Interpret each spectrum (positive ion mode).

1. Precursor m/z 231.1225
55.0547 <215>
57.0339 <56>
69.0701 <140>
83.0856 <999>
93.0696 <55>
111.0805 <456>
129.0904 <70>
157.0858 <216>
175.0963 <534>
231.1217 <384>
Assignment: Composition C11H19O5+; not identified further. Confidence 0.99. tR 2.7 min.
Assigned peaks: 55.0547 = C4H7+ loss of C7H12O5 | 57.0339 = C3H5O+ loss of C8H14O4 | 69.0701 = C5H9+ loss of C6H10O5 | 83.0856 = C6H11+ loss of C5H8O5 | 93.0696 = C7H9+ loss of C4H10O5 | 111.0805 = C7H11O+ loss of C4H8O4 | 129.0904 = C7H13O2+ loss of C4H6O3 | 157.0858 = C8H13O3+ loss of C3H6O2 | 175.0963 = C8H15O4+ loss of C3H4O | 231.1217 = C11H19O5+ (precursor)
Ranked candidates for C11H18O5 [M+H]+: 8-(oxiran-2-ylmethoxy)-8-oxooctanoic acid, O=C(O)CCCCCCC(=O)OCC1CO1, p=0.24 | O=C1CCCCCCC(=O)OC(CO)CO1 (in silico), p=0.03 | something else, p=0.73

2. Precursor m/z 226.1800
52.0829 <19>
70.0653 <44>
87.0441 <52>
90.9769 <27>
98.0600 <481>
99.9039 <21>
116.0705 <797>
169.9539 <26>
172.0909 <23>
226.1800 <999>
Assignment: Composition C13H24NO2+; not identified further. Confidence 0.99. tR 2.8 min.
Assigned peaks: 70.0653 = C4H8N+ loss of C9H16O2 | 87.0441 = C4H7O2+ loss of C9H17N | 98.0600 = C5H8NO+ loss of C8H16O | 116.0705 = C5H10NO2+ loss of C8H14 | 226.1800 = C13H24NO2+ (precursor)
Ranked candidates for C13H23NO2 [M+H]+: CC(C)(C)C1=CCN(CCCC(=O)O)CC1 (in silico), p=0.13 | something else, p=0.87

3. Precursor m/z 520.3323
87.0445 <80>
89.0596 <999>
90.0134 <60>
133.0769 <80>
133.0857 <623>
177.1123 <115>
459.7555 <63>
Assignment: [M+NH4]+ of C22H46O12: undecaethylene glycol, OCCOCCOCCOCCOCCOCCOCCOCCOCCOCCOCCO. Confidence 0.95. tR 2.9 min.
Assigned peaks: 87.0445 = C4H7O2+ | 89.0596 = C4H9O2+ (*CCOCCO) | 133.0857 = C6H13O3+ (*CCOCCOCCO) | 177.1123 = C8H17O4+ (*CCOCCOCCOCCO)
Ranked candidates for C22H46O12 [M+NH4]+: undecaethylene glycol, OCCOCCOCCOCCOCCOCCOCCOCCOCCOCCOCCO, p=0.95 | something else, p=0.05

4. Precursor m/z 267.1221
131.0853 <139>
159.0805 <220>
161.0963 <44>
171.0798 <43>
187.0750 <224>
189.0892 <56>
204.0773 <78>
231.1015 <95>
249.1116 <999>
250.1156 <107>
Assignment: Likely formula C14H18O5 ([M+H]+, ion C14H19O5+). Confidence 0.93. tR 3.0 min.
Assigned peaks: 131.0853 = C10H11+ loss of C4H8O5 | 159.0805 = C11H11O+ loss of C3H8O4 | 161.0963 = C11H13O+ loss of C3H6O4 | 171.0798 = C12H11O+ loss of C2H8O4 | 187.0750 = C12H11O2+ loss of C2H8O3 | 231.1015 = C14H15O3+ loss of 2 H2O | 249.1116 = C14H17O4+ loss of H2O

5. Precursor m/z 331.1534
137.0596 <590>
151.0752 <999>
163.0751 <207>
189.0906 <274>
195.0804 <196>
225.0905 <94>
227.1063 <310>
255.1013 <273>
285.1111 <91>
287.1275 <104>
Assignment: Likely formula C19H22O5 ([M+H]+, ion C19H23O5+). Confidence 0.93. tR 3.0 min.
Assigned peaks: 137.0596 = C8H9O2+ loss of C11H14O3 | 151.0752 = C9H11O2+ loss of C10H12O3 | 163.0751 = C10H11O2+ loss of C9H12O3 | 189.0906 = C12H13O2+ loss of C7H10O3 | 195.0804 = C14H11O+ loss of C5H12O4 | 225.0905 = C15H13O2+ loss of C4H10O3 | 227.1063 = C15H15O2+ loss of C4H8O3 | 255.1013 = C16H15O3+ loss of C3H8O2 | 285.1111 = C17H17O4+ loss of C2H6O | 287.1275 = C17H19O4+ loss of C2H4O

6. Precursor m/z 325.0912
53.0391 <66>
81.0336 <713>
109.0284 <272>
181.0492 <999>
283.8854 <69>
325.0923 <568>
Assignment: Composition C15H17O8+; not identified further. Confidence 0.92. tR 3.0 min.
Assigned peaks: 53.0391 = C4H5+ | 81.0336 = C5H5O+ | 109.0284 = C6H5O2+ | 181.0492 = C9H9O4+ loss of C6H8O4 | 325.0923 = C15H17O8+ (precursor)
Ranked candidates for C15H16O8 [M+H]+: (2,3,5-triacetyloxyphenyl)methyl acetate, CC(=O)OCc1cc(OC(C)=O)cc(OC(C)=O)c1OC(C)=O, p=0.07 | [2-(triacetyloxymethyl)phenyl] acetate, CC(=O)Oc1ccccc1C(OC(C)=O)(OC(C)=O)OC(C)=O, p=0.03 | [2-acetyloxy-3-(diacetyloxymethyl)phenyl] acetate, CC(=O)Oc1cccc(C(OC(C)=O)OC(C)=O)c1OC(C)=O, p=0.03 | something else, p=0.87

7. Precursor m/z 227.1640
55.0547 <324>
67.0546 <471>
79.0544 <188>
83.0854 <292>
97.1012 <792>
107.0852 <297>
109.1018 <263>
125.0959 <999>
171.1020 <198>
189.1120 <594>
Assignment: Composition C13H23O3+; not identified further. Confidence 1.00. tR 3.0 min.
Assigned peaks: 55.0547 = C4H7+ loss of C9H16O3 | 67.0546 = C5H7+ loss of C8H16O3 | 79.0544 = C6H7+ loss of C7H16O3 | 83.0854 = C6H11+ loss of C7H12O3 | 97.1012 = C7H13+ loss of C6H10O3 | 107.0852 = C8H11+ loss of C5H12O3 | 109.1018 = C8H13+ loss of C5H10O3 | 125.0959 = C8H13O+ loss of C5H10O2 | 171.1020 = C9H15O3+ loss of C4H8

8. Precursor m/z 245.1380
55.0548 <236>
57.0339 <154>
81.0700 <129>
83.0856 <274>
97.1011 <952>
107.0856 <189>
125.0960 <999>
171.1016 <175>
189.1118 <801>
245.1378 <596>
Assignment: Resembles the [M+H]+ spectrum of Diethyl 2-methyl-3-oxosuccinate (CCOC(=O)C(=O)C(C)C(=O)OCC, m/z 203.0914); the precursor differs by +C3H6. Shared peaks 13, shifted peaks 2. So [M+H]+ of C12H20O5. Treat the relationship as a lead only. tR 3.0 min.
Assigned peaks: 55.0548 = C4H7+ loss of C8H14O5 | 57.0339 = C3H5O+ loss of C9H16O4 | 81.0700 = C6H9+ loss of C6H12O5 | 83.0856 = C6H11+ loss of C6H10O5 | 97.1011 = C7H13+ loss of C5H8O5 | 107.0856 = C8H11+ loss of C4H10O5 | 125.0960 = C8H13O+ loss of C4H8O4 | 171.1016 = C9H15O3+ loss of C3H6O2 | 189.1118 = C9H17O4+ loss of C3H4O | 245.1378 = C12H21O5+ (precursor)

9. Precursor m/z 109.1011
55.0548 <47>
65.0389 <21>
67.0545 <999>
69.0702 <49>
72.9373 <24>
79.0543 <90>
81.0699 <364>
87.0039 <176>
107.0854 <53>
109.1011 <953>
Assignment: Composition C8H13+; not identified further. Confidence 1.00. tR 3.0 min.
Assigned peaks: 55.0548 = C4H7+ loss of C4H6 | 67.0545 = C5H7+ loss of C3H6 | 69.0702 = C5H9+ loss of C3H4 | 79.0543 = C6H7+ loss of C2H6 | 81.0699 = C6H9+ loss of C2H4 | 109.1011 = C8H13+ (precursor)

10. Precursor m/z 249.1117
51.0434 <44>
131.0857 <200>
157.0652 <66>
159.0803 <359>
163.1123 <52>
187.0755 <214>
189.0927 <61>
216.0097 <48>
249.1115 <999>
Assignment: Composition C14H17O4+; not identified further. Confidence 1.00. tR 3.0 min.
Assigned peaks: 131.0857 = C10H11+ loss of C4H6O4 | 157.0652 = C11H9O+ loss of C3H8O3 | 159.0803 = C11H11O+ loss of C3H6O3 | 163.1123 = C11H15O+ loss of C3H2O3 | 187.0755 = C12H11O2+ loss of C2H6O2 | 249.1115 = C14H17O4+ (precursor)

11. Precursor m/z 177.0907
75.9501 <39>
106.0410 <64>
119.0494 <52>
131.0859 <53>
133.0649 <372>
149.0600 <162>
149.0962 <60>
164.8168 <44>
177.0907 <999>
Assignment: Composition C11H13O2+; not identified further. Confidence 1.00. tR 3.0 min.
Assigned peaks: 106.0410 = C7H6O+• | 119.0494 = C8H7O+ loss of C3H6O | 131.0859 = C10H11+ loss of CH2O2 | 133.0649 = C9H9O+ loss of C2H4O | 149.0600 = C9H9O2+ loss of C2H4 | 149.0962 = C10H13O+ loss of CO | 177.0907 = C11H13O2+ (precursor)

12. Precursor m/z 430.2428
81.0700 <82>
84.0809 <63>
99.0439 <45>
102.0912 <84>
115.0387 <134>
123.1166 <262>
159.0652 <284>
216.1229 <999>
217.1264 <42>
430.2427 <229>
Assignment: Composition C21H36NO8+; not identified further. Confidence 0.99. tR 3.1 min.
Assigned peaks: 81.0700 = C6H9+ | 84.0809 = C5H10N+ | 99.0439 = C5H7O2+ | 102.0912 = C5H12NO+ | 115.0387 = C5H7O3+ | 123.1166 = C9H15+ | 159.0652 = C7H11O4+ | 216.1229 = C10H18NO4+ | 430.2427 = C21H36NO8+ (precursor)

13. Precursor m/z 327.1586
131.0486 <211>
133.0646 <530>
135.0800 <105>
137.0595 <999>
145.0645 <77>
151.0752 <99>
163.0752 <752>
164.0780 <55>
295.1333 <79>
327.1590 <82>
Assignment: Composition C20H23O4+; not identified further. Confidence 1.00. tR 3.1 min.
Assigned peaks: 131.0486 = C9H7O+ loss of C11H16O3 | 133.0646 = C9H9O+ loss of C11H14O3 | 135.0800 = C9H11O+ loss of C11H12O3 | 137.0595 = C8H9O2+ loss of C12H14O2 | 145.0645 = C10H9O+ loss of C10H14O3 | 151.0752 = C9H11O2+ loss of C11H12O2 | 163.0752 = C10H11O2+ loss of C10H12O2 | 295.1333 = C19H19O3+ loss of CH4O | 327.1590 = C20H23O4+ (precursor)
Ranked candidates: Secoisolariciresinol, COc1cc(CC(CO)C(CO)Cc2ccc(O)c(OC)c2)ccc1O as [M+H-2H2O]+, p=0.30 | COc1ccc2c(c1)CC(C1COc3ccc(OC)cc3C1)CO2 as [M+H]+, p=0.03 | something else, p=0.67

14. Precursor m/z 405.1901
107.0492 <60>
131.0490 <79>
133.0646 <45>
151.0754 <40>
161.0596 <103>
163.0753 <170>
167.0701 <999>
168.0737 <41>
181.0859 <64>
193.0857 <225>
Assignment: Composition C22H29O7+; not identified further. Confidence 1.00. tR 3.1 min.
Assigned peaks: 107.0492 = C7H7O+ | 131.0490 = C9H7O+ | 133.0646 = C9H9O+ | 161.0596 = C10H9O2+ | 163.0753 = C10H11O2+ | 167.0701 = C9H11O3+ | 181.0859 = C10H13O3+ | 193.0857 = C11H13O3+

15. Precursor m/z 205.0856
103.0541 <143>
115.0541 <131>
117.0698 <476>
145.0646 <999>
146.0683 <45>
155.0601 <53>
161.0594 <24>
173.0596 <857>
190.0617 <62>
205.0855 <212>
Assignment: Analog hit: Sinapyl alcohol | COc1cc(C=CCO)cc(OC)c1O | [M+H-H2O]+ | delta +12.0000 | +C. (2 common, 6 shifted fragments) That gives C12H13O3+. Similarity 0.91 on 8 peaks. tR 3.2 min.
Assigned peaks: 103.0541 = C8H7+ loss of C4H6O3 | 115.0541 = C9H7+ loss of C3H6O3 | 117.0698 = C9H9+ loss of C3H4O3 | 145.0646 = C10H9O+ loss of C2H4O2 | 161.0594 = C10H9O2+ loss of C2H4O | 173.0596 = C11H9O2+ loss of CH4O | 205.0855 = C12H13O3+ (precursor)

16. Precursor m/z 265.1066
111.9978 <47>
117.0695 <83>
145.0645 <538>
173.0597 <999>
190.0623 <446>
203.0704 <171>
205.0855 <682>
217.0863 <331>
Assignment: Composition C14H17O5+; not identified further. Confidence 1.00. tR 3.2 min.
Assigned peaks: 117.0695 = C9H9+ loss of C5H8O5 | 145.0645 = C10H9O+ loss of C4H8O4 | 173.0597 = C11H9O2+ loss of C3H8O3 | 190.0623 = C11H10O3+• | 203.0704 = C12H11O3+ loss of C2H6O2 | 205.0855 = C12H13O3+ loss of C2H4O2 | 217.0863 = C13H13O3+ loss of CH4O2

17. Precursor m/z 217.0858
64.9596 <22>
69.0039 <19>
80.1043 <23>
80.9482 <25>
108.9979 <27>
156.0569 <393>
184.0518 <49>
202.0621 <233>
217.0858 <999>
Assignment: Composition C13H13O3+; not identified further. Confidence 1.00. tR 3.2 min.
Assigned peaks: 156.0569 = C11H8O+• | 184.0518 = C12H8O2+• | 202.0621 = C12H10O3+• | 217.0858 = C13H13O3+ (precursor)
Ranked candidates for C13H12O3 [M+H]+: COc1ccc2ccccc(=O)c2c1OC (in silico), p=0.14 | something else, p=0.86

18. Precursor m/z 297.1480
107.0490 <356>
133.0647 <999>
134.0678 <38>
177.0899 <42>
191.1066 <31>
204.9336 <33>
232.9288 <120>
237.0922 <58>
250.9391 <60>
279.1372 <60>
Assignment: Composition C19H21O3+; not identified further. Confidence 1.00. tR 3.4 min.
Assigned peaks: 107.0490 = C7H7O+ loss of C12H14O2 | 133.0647 = C9H9O+ loss of C10H12O2 | 279.1372 = C19H19O2+ loss of H2O

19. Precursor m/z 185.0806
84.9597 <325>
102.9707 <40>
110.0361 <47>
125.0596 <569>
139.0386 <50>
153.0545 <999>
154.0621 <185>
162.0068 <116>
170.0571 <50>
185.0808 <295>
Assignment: C9H12O4, seen as [M+H]+. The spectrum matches 3,4,5-Trimethoxyphenol, COc1cc(O)cc(OC)c1OC (MSI level 2). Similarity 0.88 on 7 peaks. tR 3.4 min.
Assigned peaks: 125.0596 = C7H9O2+ loss of C2H4O2 | 139.0386 = C7H7O3+ loss of C2H6O | 153.0545 = C8H9O3+ loss of CH4O | 154.0621 = C8H10O3+• | 185.0808 = C9H13O4+ (precursor)

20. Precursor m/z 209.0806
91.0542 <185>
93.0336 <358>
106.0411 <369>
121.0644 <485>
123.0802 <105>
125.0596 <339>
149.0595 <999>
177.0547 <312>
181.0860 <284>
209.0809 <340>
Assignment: Composition C11H13O4+; not identified further. Confidence 1.00. tR 3.4 min.
Assigned peaks: 91.0542 = C7H7+ loss of C4H6O4 | 93.0336 = C6H5O+ loss of C5H8O3 | 106.0411 = C7H6O+• | 121.0644 = C8H9O+ loss of C3H4O3 | 123.0802 = C8H11O+ loss of C3H2O3 | 125.0596 = C7H9O2+ loss of C4H4O2 | 149.0595 = C9H9O2+ loss of C2H4O2 | 177.0547 = C10H9O3+ loss of CH4O | 181.0860 = C10H13O3+ loss of CO | 209.0809 = C11H13O4+ (precursor)

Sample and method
Sample origin: Homo sapiens
Instrument: Q Exactive
Material: stool
Treatment: sleep restriction/sleep loss
Time: visit 1
Extract: ethanol-water (9:1)
Method: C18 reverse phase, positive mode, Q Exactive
Dataset: ONR Primary - Stool
Accession: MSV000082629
